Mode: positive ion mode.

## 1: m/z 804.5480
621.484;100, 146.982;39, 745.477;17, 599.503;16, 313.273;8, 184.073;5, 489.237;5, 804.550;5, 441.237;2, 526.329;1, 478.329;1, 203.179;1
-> Likely formula C44H80NO8P ([M+Na]+, ion C44H80NNaO8P+). Confidence 0.95. Elutes at 18.8 min.
Peaks: 804.550: C44H80NNaO8P+ (precursor); 745.477: C41H71NaO8P+ (loss of C3H9N); 599.503: C39H67O4+; 489.237: C25H39NaO6P+; 313.273: C19H37O3+; 146.982: C2H5NaO4P+

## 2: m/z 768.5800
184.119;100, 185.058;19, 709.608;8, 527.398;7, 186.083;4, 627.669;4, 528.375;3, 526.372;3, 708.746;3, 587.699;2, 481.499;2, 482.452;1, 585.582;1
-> Unknown. Elutes at 19.9 min.

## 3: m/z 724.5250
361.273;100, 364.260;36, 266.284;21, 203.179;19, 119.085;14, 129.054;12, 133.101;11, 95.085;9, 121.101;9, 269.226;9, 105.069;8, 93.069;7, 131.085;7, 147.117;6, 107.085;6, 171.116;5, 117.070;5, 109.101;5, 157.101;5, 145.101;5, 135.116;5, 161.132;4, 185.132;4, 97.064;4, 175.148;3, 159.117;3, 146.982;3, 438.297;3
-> Composition C41H75NO7P+; not identified further. Confidence 1.00. Elutes at 20.3 min.
Peaks: 364.260: C18H39NO4P+; 361.273: C23H37O3+; 269.226: C20H29+; 266.284: C18H36N+; 203.179: C15H23+; 171.116: C13H15+; 161.132: C12H17+; 157.101: C12H13+; 147.117: C11H15+; 145.101: C11H13+; 135.116: C10H15+; 133.101: C10H13+; 131.085: C10H11+; 129.054: C6H9O3+; 121.101: C9H13+; 119.085: C9H11+; 117.070: C9H9+; 109.101: C8H13+; 107.085: C8H11+; 105.069: C8H9+; 95.085: C7H11+; 93.069: C7H9+

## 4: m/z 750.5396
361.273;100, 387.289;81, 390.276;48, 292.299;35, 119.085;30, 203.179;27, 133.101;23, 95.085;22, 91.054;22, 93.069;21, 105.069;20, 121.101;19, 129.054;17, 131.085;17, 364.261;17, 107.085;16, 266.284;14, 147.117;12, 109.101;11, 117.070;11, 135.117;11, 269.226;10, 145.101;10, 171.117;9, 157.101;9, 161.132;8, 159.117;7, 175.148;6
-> Composition C43H77NO7P+; not identified further. Confidence 1.00. Elutes at 20.4 min.
Peaks: 390.276: C20H41NO4P+; 387.289: C25H39O3+; 364.261: C18H39NO4P+; 361.273: C23H37O3+; 292.299: C20H38N+; 269.226: C20H29+; 266.284: C18H36N+; 203.179: C15H23+; 175.148: C13H19+; 171.117: C13H15+; 161.132: C12H17+; 159.117: C12H15+; 157.101: C12H13+; 147.117: C11H15+; 145.101: C11H13+; 135.117: C10H15+; 133.101: C10H13+; 131.085: C10H11+; 129.054: C6H9O3+; 121.101: C9H13+; 119.085: C9H11+; 117.070: C9H9+; 109.101: C8H13+; 107.085: C8H11+; 105.069: C8H9+; 95.085: C7H11+; 93.069: C7H9+; 91.054: C7H7+

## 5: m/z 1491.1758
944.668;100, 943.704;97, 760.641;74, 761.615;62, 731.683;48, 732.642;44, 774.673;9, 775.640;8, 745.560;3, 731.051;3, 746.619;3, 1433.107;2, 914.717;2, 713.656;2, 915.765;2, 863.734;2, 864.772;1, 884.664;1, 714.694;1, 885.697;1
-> No annotation. Elutes at 20.4 min.

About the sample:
Species: Homo sapiens
Acquired on: LTQ Velos ETD
Run details: method: LC-MS/MS lipidomics positive mode; clinical group: reference population, no known metabolic disease; material: blood plasma
Study: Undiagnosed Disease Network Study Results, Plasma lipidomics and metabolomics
